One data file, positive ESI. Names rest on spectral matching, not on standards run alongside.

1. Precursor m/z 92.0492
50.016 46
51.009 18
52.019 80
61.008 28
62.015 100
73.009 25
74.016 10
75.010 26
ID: Ion C6H6N+, likely [M+H]+ of C6H5N; structure open. Estimated probability 0.92. RT = 77 s.
Assigned peaks: 52.019 = C3H2N+

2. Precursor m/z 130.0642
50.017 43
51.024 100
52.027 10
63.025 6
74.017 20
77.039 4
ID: Putatively Quinoline (C9H7N, [M+H]+): c1ccc2ncccc2c1. RT = 81 s.
Assigned peaks: 51.024 = C4H3+; 77.039 = C6H5+ phenyl

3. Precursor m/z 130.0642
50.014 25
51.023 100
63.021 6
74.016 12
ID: C9H7N, seen as [M+H]+. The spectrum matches Quinoline, c1cccc2ncccc12 (MSI level 2). Isomers are not excluded. RT = 82 s.
Assigned peaks: 51.023 = C4H3+

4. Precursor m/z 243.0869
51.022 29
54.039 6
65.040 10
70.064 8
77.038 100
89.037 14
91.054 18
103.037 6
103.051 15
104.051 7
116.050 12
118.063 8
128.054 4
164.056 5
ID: Tentative: lumichrome (C12H10N4O2, [M+H]+), Cc1cc2nc3nc(O)nc(O)c3nc2cc1C, or a close isomer. Belongs to Organoheterocyclic compounds / Pteridines and derivatives. RT = 82 s.
Assigned peaks: 51.022 = C4H3+; 65.040 = C5H5+; 77.038 = C6H5+; 89.037 = C7H5+; 91.054 = C7H7+; 104.051 = C7H6N+; 116.050 = C8H6N+; 118.063 = C8H8N+

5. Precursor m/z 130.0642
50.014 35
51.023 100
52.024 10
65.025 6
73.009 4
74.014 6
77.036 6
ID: Level 3: C9H7N | [M+H]+ | Quinoline or isomer | c1cccc2ncccc12. RT = 82 s.
Assigned peaks: 51.023 = C4H3+

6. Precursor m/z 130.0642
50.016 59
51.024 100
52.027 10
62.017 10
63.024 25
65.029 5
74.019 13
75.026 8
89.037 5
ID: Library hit: Quinoline; C9H7N; [M+H]+; c1ccc2ncccc2c1. Belongs to Organoheterocyclic compounds / Quinolines and derivatives. RT = 83 s.
Assigned peaks: 51.024 = C4H3+

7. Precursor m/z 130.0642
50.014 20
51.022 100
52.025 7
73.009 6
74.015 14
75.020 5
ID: Composition C9H8N+; not identified further. Likely class: Quinolines and derivatives. Estimated probability 0.99. RT = 88 s.
Assigned peaks: 51.022 = C4H3+

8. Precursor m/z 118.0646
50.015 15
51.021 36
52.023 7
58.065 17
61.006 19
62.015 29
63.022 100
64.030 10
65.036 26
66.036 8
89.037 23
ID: Composition C8H8N+; not identified further. Likely class: Indoles and derivatives. Estimated probability 1.00. RT = 88 s.
Assigned peaks: 63.022 = C5H3+; 89.037 = C7H5+

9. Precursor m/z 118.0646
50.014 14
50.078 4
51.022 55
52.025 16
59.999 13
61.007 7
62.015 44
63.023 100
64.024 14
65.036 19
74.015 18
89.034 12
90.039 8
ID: Composition C8H8N+; not identified further. Likely class: Indoles and derivatives. Estimated probability 1.00. RT = 89 s.
Assigned peaks: 51.022 = C4H3+; 63.023 = C5H3+

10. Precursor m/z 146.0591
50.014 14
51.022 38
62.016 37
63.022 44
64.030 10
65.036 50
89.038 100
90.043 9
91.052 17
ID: Composition C9H8NO+; not identified further. Likely class: Indoles and derivatives. Estimated probability 1.00. RT = 89 s.
Assigned peaks: 51.022 = C4H3+; 63.022 = C5H3+; 89.038 = C7H5+; 91.052 = C7H7+

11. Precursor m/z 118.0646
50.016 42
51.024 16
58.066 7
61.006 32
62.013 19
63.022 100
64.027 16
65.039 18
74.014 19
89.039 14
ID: Composition C8H8N+; not identified further. Likely class: Indoles and derivatives. Estimated probability 1.00. RT = 89 s.
Assigned peaks: 51.024 = C4H3+; 63.022 = C5H3+; 65.039 = C5H5+; 89.039 = C7H5+

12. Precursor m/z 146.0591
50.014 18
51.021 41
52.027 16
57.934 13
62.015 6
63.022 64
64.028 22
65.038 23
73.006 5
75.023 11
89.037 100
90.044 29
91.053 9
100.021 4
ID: Composition C9H8NO+; not identified further. Estimated probability 1.00. RT = 89 s.
Assigned peaks: 51.021 = C4H3+; 63.022 = C5H3+; 65.038 = C5H5+; 89.037 = C7H5+; 91.053 = C7H7+

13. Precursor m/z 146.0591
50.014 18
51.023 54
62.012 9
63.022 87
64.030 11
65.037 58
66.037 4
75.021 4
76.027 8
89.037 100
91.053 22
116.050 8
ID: Composition C9H8NO+; not identified further. Likely class: Indoles and derivatives. Estimated probability 1.00. RT = 90 s.
Assigned peaks: 51.023 = C4H3+; 63.022 = C5H3+; 89.037 = C7H5+; 91.053 = C7H7+; 116.050 = C8H6N+

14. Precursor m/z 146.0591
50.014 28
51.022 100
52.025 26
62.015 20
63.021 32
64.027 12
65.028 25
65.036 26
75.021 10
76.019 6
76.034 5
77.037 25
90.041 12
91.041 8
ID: Composition C9H8NO+; not identified further. Estimated probability 1.00. RT = 92 s.
Assigned peaks: 51.022 = C4H3+; 63.021 = C5H3+; 77.037 = C6H5+

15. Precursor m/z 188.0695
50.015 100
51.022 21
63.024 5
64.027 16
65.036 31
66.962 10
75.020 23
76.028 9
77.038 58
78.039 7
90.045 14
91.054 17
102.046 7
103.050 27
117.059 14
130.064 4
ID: Composition C11H10NO2+; not identified further. Estimated probability 0.92. RT = 92 s.
Assigned peaks: 51.022 = C4H3+; 63.024 = C5H3+; 77.038 = C6H5+; 91.054 = C7H7+; 130.064 = C9H8N+

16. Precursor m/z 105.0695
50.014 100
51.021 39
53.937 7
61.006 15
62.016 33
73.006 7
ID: Composition C8H9+; not identified further. Estimated probability 1.00. RT = 94 s

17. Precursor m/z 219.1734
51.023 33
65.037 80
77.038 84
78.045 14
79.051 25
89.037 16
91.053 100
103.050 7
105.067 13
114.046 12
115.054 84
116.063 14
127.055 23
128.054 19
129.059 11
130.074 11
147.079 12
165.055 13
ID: Composition C15H23O+; not identified further. Estimated probability 0.99. RT = 109 s.
Assigned peaks: 51.023 = C4H3+; 65.037 = C5H5+; 77.038 = C6H5+; 89.037 = C7H5+; 91.053 = C7H7+; 115.054 = C9H7+; 147.079 = C10H11O+

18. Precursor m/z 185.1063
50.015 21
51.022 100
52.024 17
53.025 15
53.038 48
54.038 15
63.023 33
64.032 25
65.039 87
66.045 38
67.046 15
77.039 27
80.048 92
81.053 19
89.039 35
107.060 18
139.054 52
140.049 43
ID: Ion C12H13N2+, likely [M+H]+ of C12H12N2; structure open. Estimated probability 0.98. RT = 110 s.
Structure candidates for C12H12N2 [M+H]+, most likely first: 0.14 N-Phenyl-1,4-benzenediamine, Nc1ccc(Nc2ccccc2)cc1; 0.07 2-N-phenylbenzene-1,2-diamine, Nc1ccccc1Nc1ccccc1; 0.79 not listed
Assigned peaks: 51.022 = C4H3+; 53.038 = C4H5+; 63.023 = C5H3+; 65.039 = C5H5+; 77.039 = C6H5+; 80.048 = C5H6N+; 89.039 = C7H5+; 107.060 = C6H7N2+; 139.054 = C11H7+; 140.049 = C10H6N+

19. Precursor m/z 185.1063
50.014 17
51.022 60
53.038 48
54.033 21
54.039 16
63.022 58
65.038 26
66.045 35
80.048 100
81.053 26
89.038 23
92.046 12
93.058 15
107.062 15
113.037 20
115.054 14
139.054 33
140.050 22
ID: Ion C12H13N2+, likely [M+H]+ of C12H12N2; structure open. Estimated probability 0.98. RT = 111 s.
Assigned peaks: 51.022 = C4H3+; 53.038 = C4H5+; 54.033 = C3H4N+; 63.022 = C5H3+; 65.038 = C5H5+; 80.048 = C5H6N+; 89.038 = C7H5+; 107.062 = C6H7N2+; 113.037 = C9H5+; 115.054 = C9H7+; 139.054 = C11H7+; 140.050 = C10H6N+

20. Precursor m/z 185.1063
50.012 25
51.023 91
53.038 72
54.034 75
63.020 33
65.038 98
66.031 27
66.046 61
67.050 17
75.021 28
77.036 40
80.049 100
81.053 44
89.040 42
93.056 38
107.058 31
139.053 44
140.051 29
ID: Ion C12H13N2+, likely [M+H]+ of C12H12N2; structure open. Estimated probability 0.97. RT = 112 s.
Assigned peaks: 51.023 = C4H3+; 53.038 = C4H5+; 54.034 = C3H4N+; 65.038 = C5H5+; 80.049 = C5H6N+; 139.053 = C11H7+

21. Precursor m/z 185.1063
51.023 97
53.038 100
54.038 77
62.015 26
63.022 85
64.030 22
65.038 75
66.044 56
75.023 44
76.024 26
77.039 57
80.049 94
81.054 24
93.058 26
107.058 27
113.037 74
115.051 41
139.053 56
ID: Ion C12H13N2+, likely [M+H]+ of C12H12N2; structure open. Estimated probability 0.98. RT = 113 s.
Assigned peaks: 51.023 = C4H3+; 53.038 = C4H5+; 63.022 = C5H3+; 65.038 = C5H5+; 77.039 = C6H5+; 80.049 = C5H6N+; 113.037 = C9H5+; 139.053 = C11H7+

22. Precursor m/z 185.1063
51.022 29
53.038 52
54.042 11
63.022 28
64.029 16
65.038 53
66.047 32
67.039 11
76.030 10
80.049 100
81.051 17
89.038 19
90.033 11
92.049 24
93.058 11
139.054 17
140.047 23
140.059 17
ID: Ion C12H13N2+, likely [M+H]+ of C12H12N2; structure open. Estimated probability 0.98. RT = 113 s.
Assigned peaks: 51.022 = C4H3+; 53.038 = C4H5+; 63.022 = C5H3+; 65.038 = C5H5+; 80.049 = C5H6N+; 89.038 = C7H5+; 90.033 = C6H4N+; 92.049 = C6H6N+; 139.054 = C11H7+; 140.047 = C10H6N+

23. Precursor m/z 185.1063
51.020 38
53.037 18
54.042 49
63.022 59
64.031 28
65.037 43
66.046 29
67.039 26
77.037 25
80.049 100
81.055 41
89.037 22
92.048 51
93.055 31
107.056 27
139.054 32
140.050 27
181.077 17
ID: Ion C12H13N2+, likely [M+H]+ of C12H12N2; structure open. Estimated probability 0.97. RT = 113 s.
Assigned peaks: 53.037 = C4H5+; 63.022 = C5H3+; 65.037 = C5H5+; 77.037 = C6H5+; 80.049 = C5H6N+; 89.037 = C7H5+; 92.048 = C6H6N+; 139.054 = C11H7+; 140.050 = C10H6N+

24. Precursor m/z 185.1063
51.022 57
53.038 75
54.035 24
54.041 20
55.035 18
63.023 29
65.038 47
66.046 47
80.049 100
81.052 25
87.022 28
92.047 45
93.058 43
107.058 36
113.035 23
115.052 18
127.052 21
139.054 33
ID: Ion C12H13N2+, likely [M+H]+ of C12H12N2; structure open. Estimated probability 0.97. RT = 114 s.
Assigned peaks: 51.022 = C4H3+; 53.038 = C4H5+; 54.035 = C3H4N+; 63.023 = C5H3+; 65.038 = C5H5+; 80.049 = C5H6N+; 139.054 = C11H7+

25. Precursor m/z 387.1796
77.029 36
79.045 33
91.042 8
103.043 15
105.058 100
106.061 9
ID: Unassigned. RT = 115 s

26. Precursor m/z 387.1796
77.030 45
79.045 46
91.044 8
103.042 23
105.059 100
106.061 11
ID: No annotation. RT = 124 s

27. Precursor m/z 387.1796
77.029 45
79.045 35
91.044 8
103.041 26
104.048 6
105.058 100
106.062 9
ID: No annotation. RT = 126 s

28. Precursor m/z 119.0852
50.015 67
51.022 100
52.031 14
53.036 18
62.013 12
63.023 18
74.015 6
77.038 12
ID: Composition C9H11+; not identified further. Estimated probability 1.00. RT = 129 s.
Assigned peaks: 51.022 = C4H3+; 63.023 = C5H3+; 77.038 = C6H5+

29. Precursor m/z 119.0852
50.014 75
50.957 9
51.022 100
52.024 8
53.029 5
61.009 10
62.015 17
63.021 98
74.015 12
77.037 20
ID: Composition C9H11+; not identified further. Estimated probability 1.00. RT = 130 s.
Assigned peaks: 51.022 = C4H3+; 63.021 = C5H3+; 77.037 = C6H5+

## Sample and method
Organism or sample type: Antarctic bacteria
Mass spectrometer: Agilent QTOF
Medium: M2
Dataset: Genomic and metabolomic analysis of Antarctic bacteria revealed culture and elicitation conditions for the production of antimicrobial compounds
